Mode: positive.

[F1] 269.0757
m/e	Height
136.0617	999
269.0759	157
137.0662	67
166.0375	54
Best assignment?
Unassigned. tR 18 s.

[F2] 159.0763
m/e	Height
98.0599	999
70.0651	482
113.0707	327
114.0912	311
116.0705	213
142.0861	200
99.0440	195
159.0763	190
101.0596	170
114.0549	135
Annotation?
Ion formula C6H11N2O3+; adduct and structure open. tR 22 s.
Annotated peaks: 159.0763: C6H11N2O3+ (precursor); 116.0705: C5H10NO2+ (loss of HNCO); 114.0549: C5H8NO2+ (loss of CH3NO); 113.0707: C5H9N2O+ (loss of CH2O2); 101.0596: C5H9O2+ (loss of CH2N2O); 99.0440: C5H7O2+ (loss of CH4N2O); 98.0599: C5H8NO+ (loss of CH3NO2); 70.0651: C4H8N+ (loss of C2H3NO3)

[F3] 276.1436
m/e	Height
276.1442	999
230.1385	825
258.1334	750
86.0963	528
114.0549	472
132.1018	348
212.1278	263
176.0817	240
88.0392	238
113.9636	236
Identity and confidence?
Ion formula C12H22NO6+; adduct and structure open. tR 25 s.
Annotated peaks: 276.1442: C12H22NO6+ (precursor); 258.1334: C12H20NO5+ (loss of H2O); 230.1385: C11H20NO4+ (loss of CH2O2); 212.1278: C11H18NO3+ (loss of CH2O2 + H2O); 132.1018: C6H14NO2+; 114.0549: C5H8NO2+; 88.0392: C3H6NO2+; 86.0963: C5H12N+

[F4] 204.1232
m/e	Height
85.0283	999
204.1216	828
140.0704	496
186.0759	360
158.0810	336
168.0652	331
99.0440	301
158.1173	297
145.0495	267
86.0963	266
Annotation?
Ion formula C9H18NO4+; adduct and structure open. tR 23 s.
Annotated peaks: 204.1216: C9H18NO4+ (precursor); 158.1173: C8H16NO2+ (loss of CH2O2); 158.0810: C7H12NO3+ (loss of C2H6O); 145.0495: C6H9O4+ (loss of C3H9N); 140.0704: C7H10NO2+ (loss of C2H8O2); 99.0440: C5H7O2+; 86.0963: C5H12N+; 85.0283: C4H5O2+

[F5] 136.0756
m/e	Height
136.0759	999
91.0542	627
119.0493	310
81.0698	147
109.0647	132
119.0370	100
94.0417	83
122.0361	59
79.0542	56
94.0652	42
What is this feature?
Ion formula C8H10NO+; adduct and structure open. Possibly formed in the source. tR 24 s.
Annotated peaks: 136.0759: C8H10NO+ (precursor); 119.0493: C8H7O+ (loss of NH3); 109.0647: C7H9O+ (loss of HCN); 94.0652: C6H8N+ (loss of C2H2O); 94.0417: C6H6O+•; 91.0542: C7H7+ (loss of CH3NO); 81.0698: C6H9+ (loss of C2HNO); 79.0542: C6H7+ (loss of C2H3NO)

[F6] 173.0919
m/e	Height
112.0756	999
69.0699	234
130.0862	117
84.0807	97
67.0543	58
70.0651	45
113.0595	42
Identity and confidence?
Likely formula C7H12N2O3 ([M+H]+, ion C7H13N2O3+). tR 26 s.
Annotated peaks: 130.0862: C6H12NO2+ (loss of HNCO); 113.0595: C6H9O2+ (loss of CH4N2O); 112.0756: C6H10NO+ (loss of CH3NO2); 84.0807: C5H10N+ (loss of C2H3NO3); 70.0651: C4H8N+; 69.0699: C5H9+; 67.0543: C5H7+

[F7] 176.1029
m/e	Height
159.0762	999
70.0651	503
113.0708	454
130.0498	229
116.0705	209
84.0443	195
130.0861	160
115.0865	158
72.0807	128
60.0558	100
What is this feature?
Tentative: Citrulline (C6H13N3O3, [M+H]+), NC(=O)NCCCC(N)C(=O)O, or a close isomer. (Carboxylic acids and derivatives). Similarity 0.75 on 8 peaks. tR 21 s.
Annotated peaks: 159.0762: C6H11N2O3+ (loss of NH3); 116.0705: C5H10NO2+ (loss of CH4N2O); 115.0865: C5H11N2O+ (loss of CH3NO2); 113.0708: C5H9N2O+ (loss of CH5NO2); 70.0651: C4H8N+

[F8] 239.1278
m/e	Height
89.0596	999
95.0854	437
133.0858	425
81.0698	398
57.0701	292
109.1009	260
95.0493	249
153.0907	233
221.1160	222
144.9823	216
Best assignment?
Likely formula C13H18O4 ([M+H]+, ion C13H19O4+). tR 7 s.
Annotated peaks: 221.1160: C13H17O3+ (loss of H2O); 153.0907: C9H13O2+ (loss of C4H6O2); 133.0858: C6H13O3+; 109.1009: C8H13+; 95.0854: C7H11+; 95.0493: C6H7O+; 89.0596: C4H9O2+; 81.0698: C6H9+; 57.0701: C4H9+

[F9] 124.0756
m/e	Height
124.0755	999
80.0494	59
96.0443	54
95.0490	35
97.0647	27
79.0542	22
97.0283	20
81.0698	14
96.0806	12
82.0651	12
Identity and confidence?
Ion formula C7H10NO+; adduct and structure open. tR 22 s.
Annotated peaks: 124.0755: C7H10NO+ (precursor); 97.0647: C6H9O+ (loss of HCN); 96.0806: C6H10N+ (loss of CO); 96.0443: C5H6NO+ (loss of C2H4); 95.0490: C6H7O+ (loss of CH3N); 82.0651: C5H8N+ (loss of C2H2O); 81.0698: C6H9+ (loss of HNCO); 80.0494: C5H6N+ (loss of C2H4O); 79.0542: C6H7+ (loss of CH3NO)

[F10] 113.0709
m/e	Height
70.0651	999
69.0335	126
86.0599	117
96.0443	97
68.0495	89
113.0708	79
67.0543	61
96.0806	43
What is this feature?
Ion formula C5H9N2O+; adduct and structure open. Possibly formed in the source. tR 24 s.
Annotated peaks: 113.0708: C5H9N2O+ (precursor); 96.0443: C5H6NO+ (loss of NH3); 86.0599: C4H8NO+ (loss of HCN); 70.0651: C4H8N+ (loss of HNCO); 69.0335: C4H5O+ (loss of CH4N2); 68.0495: C4H6N+ (loss of CH3NO)

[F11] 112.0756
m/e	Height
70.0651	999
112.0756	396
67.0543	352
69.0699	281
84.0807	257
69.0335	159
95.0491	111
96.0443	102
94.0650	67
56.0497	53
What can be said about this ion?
Ion formula C6H10NO+; adduct and structure open. tR 26 s.
Annotated peaks: 112.0756: C6H10NO+ (precursor); 96.0443: C5H6NO+ (loss of CH4); 95.0491: C6H7O+ (loss of NH3); 94.0650: C6H8N+ (loss of H2O); 84.0807: C5H10N+ (loss of CO); 70.0651: C4H8N+ (loss of C2H2O); 69.0699: C5H9+ (loss of HNCO); 69.0335: C4H5O+ (loss of C2H5N); 67.0543: C5H7+ (loss of CH3NO); 56.0497: C3H6N+ (loss of C3H4O)

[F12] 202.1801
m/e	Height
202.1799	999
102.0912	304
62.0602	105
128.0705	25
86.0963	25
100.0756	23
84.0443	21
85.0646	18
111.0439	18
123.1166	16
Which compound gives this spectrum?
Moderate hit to 4-Hydroxy-1-(2-hydroxyethyl)-2,2,6,6-tetramethylpiperidine, CC1(C)CC(O)CC(C)(C)N1CCO; C11H23NO2 as [M+H]+. The formula is firmer than the structure. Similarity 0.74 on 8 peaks. tR 23 s.
Annotated peaks: 202.1799: C11H24NO2+ (precursor); 123.1166: C9H15+ (loss of C2H9NO2); 102.0912: C5H12NO+; 85.0646: C5H9O+; 62.0602: C2H8NO+

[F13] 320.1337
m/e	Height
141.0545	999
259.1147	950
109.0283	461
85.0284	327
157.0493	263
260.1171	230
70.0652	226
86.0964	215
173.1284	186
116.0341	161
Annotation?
Ion formula C13H22NO8+; adduct and structure open. tR 30 s.
Annotated peaks: 157.0493: C7H9O4+; 141.0545: C7H9O3+; 109.0283: C6H5O2+; 85.0284: C4H5O2+

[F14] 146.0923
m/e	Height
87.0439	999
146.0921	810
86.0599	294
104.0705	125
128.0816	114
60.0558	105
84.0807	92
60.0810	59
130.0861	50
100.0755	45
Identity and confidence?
C5H11N3O2, seen as [M+H]+. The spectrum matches 4-guanidinobutanoic acid, NC(N)=NCCCC(=O)O (MSI level 2). (Carboxylic acids and derivatives). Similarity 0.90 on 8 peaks. tR 17 s.
Annotated peaks: 146.0921: C5H12N3O2+ (precursor); 128.0816: C5H10N3O+ (loss of H2O); 104.0705: C4H10NO2+ (loss of CH2N2); 87.0439: C4H7O2+ (piece *CCCC(=O)O); 86.0599: C4H8NO+ (loss of CH4N2O); 60.0810: C3H10N+ (loss of C2H2N2O2)

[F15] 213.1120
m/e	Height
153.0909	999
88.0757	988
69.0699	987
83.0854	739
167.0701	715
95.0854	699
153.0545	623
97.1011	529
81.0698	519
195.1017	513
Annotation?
Likely formula C11H16O4 ([M+H]+, ion C11H17O4+). tR 8 s.
Annotated peaks: 195.1017: C11H15O3+ (loss of H2O); 167.0701: C9H11O3+ (loss of C2H6O); 153.0909: C9H13O2+ (loss of C2H4O2); 153.0545: C8H9O3+ (loss of C3H8O); 97.1011: C7H13+; 95.0854: C7H11+; 83.0854: C6H11+; 81.0698: C6H9+; 69.0699: C5H9+

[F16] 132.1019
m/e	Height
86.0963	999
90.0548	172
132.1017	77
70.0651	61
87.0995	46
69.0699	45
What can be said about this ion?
Ion formula C6H14NO2+; adduct and structure open. Class: Carboxylic acids and derivatives. tR 18 s.
Annotated peaks: 132.1017: C6H14NO2+ (precursor); 90.0548: C3H8NO2+ (loss of C3H6); 86.0963: C5H12N+ (loss of CH2O2); 70.0651: C4H8N+ (loss of C2H6O2); 69.0699: C5H9+ (loss of CH5NO2)

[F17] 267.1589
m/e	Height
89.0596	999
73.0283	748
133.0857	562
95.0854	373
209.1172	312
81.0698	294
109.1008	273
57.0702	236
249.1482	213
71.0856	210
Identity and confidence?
Ion formula C15H23O4+; adduct and structure open. tR 7 s.
Annotated peaks: 249.1482: C15H21O3+ (loss of H2O); 209.1172: C12H17O3+ (loss of C3H6O); 109.1008: C8H13+; 95.0854: C7H11+; 81.0698: C6H9+; 73.0283: C3H5O2+; 71.0856: C5H11+; 57.0702: C4H9+

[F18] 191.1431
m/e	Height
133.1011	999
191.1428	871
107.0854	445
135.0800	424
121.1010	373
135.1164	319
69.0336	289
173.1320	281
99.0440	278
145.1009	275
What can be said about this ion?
Ion formula C13H19O+; adduct and structure open. tR 10 s.
Annotated peaks: 191.1428: C13H19O+ (precursor); 173.1320: C13H17+ (loss of H2O); 145.1009: C11H13+ (loss of C2H6O); 135.1164: C10H15+ (loss of C3H4O); 135.0800: C9H11O+ (loss of C4H8); 133.1011: C10H13+ (loss of C3H6O); 121.1010: C9H13+ (loss of C4H6O); 107.0854: C8H11+ (loss of C5H8O); 69.0336: C4H5O+

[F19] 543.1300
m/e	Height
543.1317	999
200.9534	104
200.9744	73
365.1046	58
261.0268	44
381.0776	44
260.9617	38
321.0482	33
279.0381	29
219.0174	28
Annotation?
Not annotated. tR 18 s.

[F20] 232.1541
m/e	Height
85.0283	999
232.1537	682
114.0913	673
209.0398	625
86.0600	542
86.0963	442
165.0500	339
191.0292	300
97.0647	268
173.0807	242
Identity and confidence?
[M+H]+ of CAR 4:0, C11H21NO4 (rule-based lipid annotation). The spectrum gives chain length, not branching or attachment site. tR 38 s.
Annotated peaks: 232.1537: C11H22NO4+ (precursor); 173.0807: C8H13O4+ (loss of C3H9N); 114.0913: C6H12NO+; 97.0647: C6H9O+; 86.0963: C5H12N+; 86.0600: C4H8NO+; 85.0283: C4H5O2+

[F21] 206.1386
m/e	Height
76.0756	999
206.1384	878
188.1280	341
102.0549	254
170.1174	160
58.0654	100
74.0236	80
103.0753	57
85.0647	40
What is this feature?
C9H19NO4, seen as [M+H]+. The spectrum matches Dexpanthenol, CC(C)(CO)C(O)C(=O)NCCCO (MSI level 2). A positional isomer or stereoisomer could give the same spectrum. (Fatty Acyls). tR 34 s.
Annotated peaks: 206.1384: C9H20NO4+ (precursor); 188.1280: C9H18NO3+ (loss of H2O); 170.1174: C9H16NO2+ (loss of 2 H2O); 103.0753: C5H11O2+ (piece *C(O)C(C)(C)CO); 102.0549: C4H8NO2+ (piece *C(=O)NCCCO); 85.0647: C5H9O+; 76.0756: C3H10NO+; 74.0236: C2H4NO2+; 58.0654: C3H8N+

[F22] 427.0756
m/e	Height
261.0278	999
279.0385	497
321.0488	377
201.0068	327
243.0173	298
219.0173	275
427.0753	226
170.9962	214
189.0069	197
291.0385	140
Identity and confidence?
Unassigned. tR 16 s.

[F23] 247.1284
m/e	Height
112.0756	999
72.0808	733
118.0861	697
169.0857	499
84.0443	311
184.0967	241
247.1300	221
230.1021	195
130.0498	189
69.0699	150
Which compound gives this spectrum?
Likely formula C10H18N2O5 ([M+H]+, ion C10H19N2O5+). Class: Carboxylic acids and derivatives. tR 26 s.
Structure candidates for C10H18N2O5 [M+H]+, most likely first: gamma-glutamylvaline, CC(C)C(NC(=O)CCC(N)C(=O)O)C(=O)O: 10%; none of these: 90%
Annotated peaks: 247.1300: C10H19N2O5+ (precursor); 230.1021: C10H16NO5+ (loss of NH3); 184.0967: C9H14NO3+ (loss of CH5NO2); 169.0857: C9H13O3+ (loss of CH6N2O2); 130.0498: C5H8NO3+; 118.0861: C5H12NO2+; 112.0756: C6H10NO+; 84.0443: C4H6NO+; 72.0808: C4H10N+; 69.0699: C5H9+

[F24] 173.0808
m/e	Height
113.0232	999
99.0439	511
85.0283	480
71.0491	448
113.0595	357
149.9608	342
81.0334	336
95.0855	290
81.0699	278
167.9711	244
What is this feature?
Ion formula C8H13O4+; adduct and structure open. tR 9 s.
Annotated peaks: 113.0595: C6H9O2+ (loss of C2H4O2); 113.0232: C5H5O3+ (loss of C3H8O); 99.0439: C5H7O2+ (loss of C3H6O2); 95.0855: C7H11+ (loss of CH2O4); 85.0283: C4H5O2+ (loss of C4H8O2); 81.0699: C6H9+ (loss of C2H4O4); 81.0334: C5H5O+ (loss of C3H8O3); 71.0491: C4H7O+

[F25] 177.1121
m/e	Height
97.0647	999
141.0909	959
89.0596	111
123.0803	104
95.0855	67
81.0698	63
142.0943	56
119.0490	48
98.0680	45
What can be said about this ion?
Likely formula C8H16O4 ([M+H]+, ion C8H17O4+). tR 32 s.
Structure candidates for C8H16O4 [M+H]+, most likely first: CC(O)C1(O)CCC(O)OC1C (in silico): 8%; 2,3-Dihydropyrenophorolic acid, CC(O)CCC(O)CCC(=O)O: 4%; none of these: 88%
Annotated peaks: 141.0909: C8H13O2+ (loss of 2 H2O); 123.0803: C8H11O+ (loss of 3 H2O); 97.0647: C6H9O+ (loss of C2H8O3); 95.0855: C7H11+ (loss of CH6O4); 89.0596: C4H9O2+ (loss of C4H8O2); 81.0698: C6H9+ (loss of C2H8O4)

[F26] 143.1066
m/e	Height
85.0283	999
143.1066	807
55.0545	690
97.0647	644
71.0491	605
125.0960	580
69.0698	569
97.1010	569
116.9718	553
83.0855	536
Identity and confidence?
Ion formula C8H15O2+; adduct and structure open. tR 10 s.
Annotated peaks: 143.1066: C8H15O2+ (precursor); 125.0960: C8H13O+ (loss of H2O); 97.1010: C7H13+ (loss of CH2O2); 97.0647: C6H9O+ (loss of C2H6O); 85.0283: C4H5O2+ (loss of C4H10); 83.0855: C6H11+ (loss of C2H4O2); 71.0491: C4H7O+ (loss of C4H8O); 69.0698: C5H9+ (loss of C3H6O2); 55.0545: C4H7+ (loss of C4H8O2)

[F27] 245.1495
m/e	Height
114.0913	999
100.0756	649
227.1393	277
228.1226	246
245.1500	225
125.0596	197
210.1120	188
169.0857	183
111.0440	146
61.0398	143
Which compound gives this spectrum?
Ion formula C11H21N2O4+; adduct and structure open. tR 38 s.
Annotated peaks: 245.1500: C11H21N2O4+ (precursor); 228.1226: C11H18NO4+ (loss of NH3); 227.1393: C11H19N2O3+ (loss of H2O); 210.1120: C11H16NO3+ (loss of H2O + NH3); 169.0857: C9H13O3+ (loss of C2H8N2O); 125.0596: C7H9O2+; 114.0913: C6H12NO+; 111.0440: C6H7O2+; 100.0756: C5H10NO+

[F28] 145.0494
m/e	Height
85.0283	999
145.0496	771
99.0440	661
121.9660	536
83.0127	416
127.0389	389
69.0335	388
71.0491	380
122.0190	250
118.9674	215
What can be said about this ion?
Ion formula C6H9O4+; adduct and structure open. tR 6 s.
Annotated peaks: 145.0496: C6H9O4+ (precursor); 127.0389: C6H7O3+ (loss of H2O); 99.0440: C5H7O2+ (loss of CH2O2); 85.0283: C4H5O2+ (loss of C2H4O2); 83.0127: C4H3O2+ (loss of C2H6O2); 71.0491: C4H7O+ (loss of C2H2O3); 69.0335: C4H5O+ (loss of C2H4O3)

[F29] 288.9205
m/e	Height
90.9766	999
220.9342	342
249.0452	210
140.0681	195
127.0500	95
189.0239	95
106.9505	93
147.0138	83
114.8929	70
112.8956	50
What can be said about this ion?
Unknown. tR 15 s.

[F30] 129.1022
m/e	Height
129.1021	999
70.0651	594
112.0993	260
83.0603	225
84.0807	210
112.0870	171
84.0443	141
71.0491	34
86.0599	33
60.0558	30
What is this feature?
Ion formula C6H13N2O+; adduct and structure open. tR 15 s.
Annotated peaks: 129.1021: C6H13N2O+ (precursor); 86.0599: C4H8NO+ (loss of C2H5N); 84.0807: C5H10N+ (loss of CH3NO); 84.0443: C4H6NO+ (loss of C2H7N); 83.0603: C4H7N2+ (loss of C2H6O); 71.0491: C4H7O+ (loss of C2H6N2); 70.0651: C4H8N+ (loss of C2H5NO)

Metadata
MS platform: Q Exactive
Study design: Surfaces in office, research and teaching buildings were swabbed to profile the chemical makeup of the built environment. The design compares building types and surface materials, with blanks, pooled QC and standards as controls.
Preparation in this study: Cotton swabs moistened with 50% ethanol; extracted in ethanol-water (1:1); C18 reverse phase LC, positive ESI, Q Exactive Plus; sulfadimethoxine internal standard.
Method: C18 positive ESI Q Exactive Plus
Run type: pooled QC
Data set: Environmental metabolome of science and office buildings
Keywords: built environment
